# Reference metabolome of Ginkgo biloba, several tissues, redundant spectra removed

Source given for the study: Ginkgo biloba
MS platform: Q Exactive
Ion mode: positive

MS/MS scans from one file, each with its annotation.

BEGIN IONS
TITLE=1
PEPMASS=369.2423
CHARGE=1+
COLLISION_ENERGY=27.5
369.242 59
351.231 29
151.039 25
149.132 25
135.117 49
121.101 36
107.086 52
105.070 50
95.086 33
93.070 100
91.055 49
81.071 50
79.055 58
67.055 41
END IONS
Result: The ion is C24H33O3+. Estimated probability 1.00.
Peak formulas, by exact mass: 67.055 C5H7+ | 79.055 C6H7+ | 81.071 C6H9+ | 91.055 C7H7+ | 93.070 C7H9+ | 95.086 C7H11+ | 105.070 C8H9+ | 107.086 C8H11+ | 121.101 C9H13+ | 135.117 C10H15+ | 149.132 C11H17+ | 151.039 C8H7O3+ | 351.231 C24H31O2+ loss of H2O | 369.242 C24H33O3+ (precursor)

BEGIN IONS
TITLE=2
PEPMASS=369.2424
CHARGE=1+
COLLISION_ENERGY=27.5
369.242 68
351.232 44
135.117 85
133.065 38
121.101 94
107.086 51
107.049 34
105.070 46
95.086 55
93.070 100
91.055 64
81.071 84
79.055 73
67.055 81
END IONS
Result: The ion is C24H33O3+. Estimated probability 1.00.
Peak formulas, by exact mass: 67.055 C5H7+ | 79.055 C6H7+ | 81.071 C6H9+ | 91.055 C7H7+ | 93.070 C7H9+ | 95.086 C7H11+ | 105.070 C8H9+ | 107.049 C7H7O+ | 107.086 C8H11+ | 121.101 C9H13+ | 133.065 C9H9O+ | 135.117 C10H15+ | 351.232 C24H31O2+ loss of H2O | 369.242 C24H33O3+ (precursor)

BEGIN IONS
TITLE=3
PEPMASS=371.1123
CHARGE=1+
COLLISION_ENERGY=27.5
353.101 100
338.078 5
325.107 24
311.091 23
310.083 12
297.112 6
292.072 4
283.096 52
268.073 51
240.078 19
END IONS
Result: The ion is C20H19O7+. Estimated probability 0.98.
Peak formulas, by exact mass: 240.078 C15H12O3+• | 268.073 C16H12O4+• | 283.096 C17H15O4+ loss of C3H4O3 | 297.112 C18H17O4+ loss of C2H2O3 | 310.083 C18H14O5+• | 311.091 C18H15O5+ loss of C2H4O2 | 325.107 C19H17O5+ loss of CH2O2 | 353.101 C20H17O6+ loss of H2O

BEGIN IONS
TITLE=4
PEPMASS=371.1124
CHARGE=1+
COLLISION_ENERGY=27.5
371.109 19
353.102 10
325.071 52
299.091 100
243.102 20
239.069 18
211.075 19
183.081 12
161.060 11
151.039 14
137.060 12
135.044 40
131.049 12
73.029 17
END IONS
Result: The ion is C20H19O7+. Estimated probability 0.99.
Peak formulas, by exact mass: 73.029 C3H5O2+ | 131.049 C9H7O+ | 135.044 C8H7O2+ | 137.060 C8H9O2+ | 151.039 C8H7O3+ | 161.060 C10H9O2+ | 183.081 C13H11O+ | 211.075 C14H11O2+ | 243.102 C15H15O3+ | 299.091 C17H15O5+ loss of C3H4O2 | 325.071 C18H13O6+ loss of C2H6O | 353.102 C20H17O6+ loss of H2O | 371.109 C20H19O7+ (precursor)

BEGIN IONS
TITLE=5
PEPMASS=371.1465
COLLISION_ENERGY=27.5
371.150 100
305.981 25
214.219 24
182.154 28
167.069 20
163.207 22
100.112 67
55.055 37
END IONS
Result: Not annotated.

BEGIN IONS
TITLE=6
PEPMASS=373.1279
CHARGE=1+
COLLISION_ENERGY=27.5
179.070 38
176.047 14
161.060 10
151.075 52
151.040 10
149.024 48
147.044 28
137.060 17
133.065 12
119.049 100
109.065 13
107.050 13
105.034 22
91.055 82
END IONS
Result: Ion formula probably C20H21O7+. Estimated probability 0.57.
Peak formulas, by exact mass: 91.055 C7H7+ | 105.034 C7H5O+ | 107.050 C7H7O+ | 109.065 C7H9O+ | 119.049 C8H7O+ | 133.065 C9H9O+ | 137.060 C8H9O2+ | 147.044 C9H7O2+ | 149.024 C8H5O3+ | 151.040 C8H7O3+ | 151.075 C9H11O2+ | 161.060 C10H9O2+ | 176.047 C10H8O3+• | 179.070 C10H11O3+

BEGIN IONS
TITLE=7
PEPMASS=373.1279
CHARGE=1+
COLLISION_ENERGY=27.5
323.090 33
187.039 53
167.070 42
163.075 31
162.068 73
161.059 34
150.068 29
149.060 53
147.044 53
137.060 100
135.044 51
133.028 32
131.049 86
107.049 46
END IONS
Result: Ion C20H21O7+, likely [M+H]+ of C20H20O7; structure open. Estimated probability 0.80.
Peak formulas, by exact mass: 107.049 C7H7O+ | 131.049 C9H7O+ | 133.028 C8H5O2+ | 135.044 C8H7O2+ | 137.060 C8H9O2+ | 147.044 C9H7O2+ | 149.060 C9H9O2+ | 150.068 C9H10O2+• | 161.059 C10H9O2+ | 162.068 C10H10O2+• | 163.075 C10H11O2+ | 167.070 C9H11O3+ | 187.039 C11H7O3+

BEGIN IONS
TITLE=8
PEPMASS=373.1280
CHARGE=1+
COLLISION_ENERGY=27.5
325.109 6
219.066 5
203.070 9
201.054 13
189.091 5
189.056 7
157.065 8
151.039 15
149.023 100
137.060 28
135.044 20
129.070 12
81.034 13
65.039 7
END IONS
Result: Ion C20H21O7+, likely [M+H]+ of C20H20O7; structure open. Class: Furanoid lignans. Estimated probability 0.97.
Peak formulas, by exact mass: 65.039 C5H5+ | 81.034 C5H5O+ | 129.070 C10H9+ | 135.044 C8H7O2+ | 137.060 C8H9O2+ | 149.023 C8H5O3+ | 151.039 C8H7O3+ | 157.065 C11H9O+ | 189.056 C11H9O3+ | 189.091 C12H13O2+ | 201.054 C12H9O3+ | 203.070 C12H11O3+ | 219.066 C12H11O4+

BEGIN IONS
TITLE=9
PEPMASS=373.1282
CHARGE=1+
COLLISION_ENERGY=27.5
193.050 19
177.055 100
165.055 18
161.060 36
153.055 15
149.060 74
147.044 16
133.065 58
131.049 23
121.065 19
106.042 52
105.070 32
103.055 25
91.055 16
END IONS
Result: Ion C20H21O7+, likely [M+H]+ of C20H20O7; structure open. Estimated probability 0.77.
Peak formulas, by exact mass: 91.055 C7H7+ | 103.055 C8H7+ | 105.070 C8H9+ | 106.042 C7H6O+• | 121.065 C8H9O+ | 131.049 C9H7O+ | 133.065 C9H9O+ | 147.044 C9H7O2+ | 149.060 C9H9O2+ | 153.055 C8H9O3+ | 161.060 C10H9O2+ | 165.055 C9H9O3+ | 177.055 C10H9O3+ | 193.050 C10H9O4+

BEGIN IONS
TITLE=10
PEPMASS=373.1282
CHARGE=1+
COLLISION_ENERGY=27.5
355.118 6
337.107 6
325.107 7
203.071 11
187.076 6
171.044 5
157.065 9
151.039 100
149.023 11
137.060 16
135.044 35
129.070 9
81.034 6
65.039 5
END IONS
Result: Ion C20H21O7+, likely [M+H]+ of C20H20O7; structure open. Class: Furanoid lignans. Estimated probability 0.98.
Peak formulas, by exact mass: 65.039 C5H5+ | 81.034 C5H5O+ | 129.070 C10H9+ | 135.044 C8H7O2+ | 137.060 C8H9O2+ | 149.023 C8H5O3+ | 151.039 C8H7O3+ | 157.065 C11H9O+ | 171.044 C11H7O2+ | 187.076 C12H11O2+ | 203.071 C12H11O3+ | 325.107 C19H17O5+ loss of CH4O2 | 337.107 C20H17O5+ loss of 2 H2O | 355.118 C20H19O6+ loss of H2O

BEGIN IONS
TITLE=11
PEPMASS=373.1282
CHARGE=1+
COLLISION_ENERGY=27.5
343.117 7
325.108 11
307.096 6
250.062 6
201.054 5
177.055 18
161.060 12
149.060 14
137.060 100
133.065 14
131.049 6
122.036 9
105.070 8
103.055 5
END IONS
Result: Ion C20H21O7+, likely [M+H]+ of C20H20O7; structure open. Estimated probability 0.80.
Peak formulas, by exact mass: 103.055 C8H7+ | 105.070 C8H9+ | 131.049 C9H7O+ | 133.065 C9H9O+ | 137.060 C8H9O2+ | 149.060 C9H9O2+ | 161.060 C10H9O2+ | 177.055 C10H9O3+ | 307.096 C19H15O4+ loss of CH6O3 | 325.108 C19H17O5+ loss of CH4O2 | 343.117 C19H19O6+ loss of CH2O
Structure candidates for C20H20O7 [M+H]+, most likely first: COc1cc(C2OC(=O)C3C(c4ccc(O)c(OC)c4)OCC23)ccc1O 10% | COc1cc(CC2C(=O)OCC2c2cc(OC)c3c(c2)OCO3)ccc1O 5% | COc1cc(O)cc(C2OC(=O)C3C(c4cc(O)cc(OC)c4)OCC23)c1 3% | COc1cc(C2OC(c3ccc(O)c(OC)c3)C3C(=O)OCC23)ccc1O 3% | none of these 79%

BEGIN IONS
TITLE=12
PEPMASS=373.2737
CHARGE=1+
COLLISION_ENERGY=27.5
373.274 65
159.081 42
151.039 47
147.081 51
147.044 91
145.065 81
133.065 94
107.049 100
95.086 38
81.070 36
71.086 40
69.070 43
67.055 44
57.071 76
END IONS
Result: The ion is C24H37O3+. Estimated probability 1.00.
Peak formulas, by exact mass: 57.071 C4H9+ | 67.055 C5H7+ | 69.070 C5H9+ | 71.086 C5H11+ | 81.070 C6H9+ | 95.086 C7H11+ | 107.049 C7H7O+ | 133.065 C9H9O+ | 145.065 C10H9O+ | 147.044 C9H7O2+ | 147.081 C10H11O+ | 151.039 C8H7O3+ | 159.081 C11H11O+ | 373.274 C24H37O3+ (precursor)
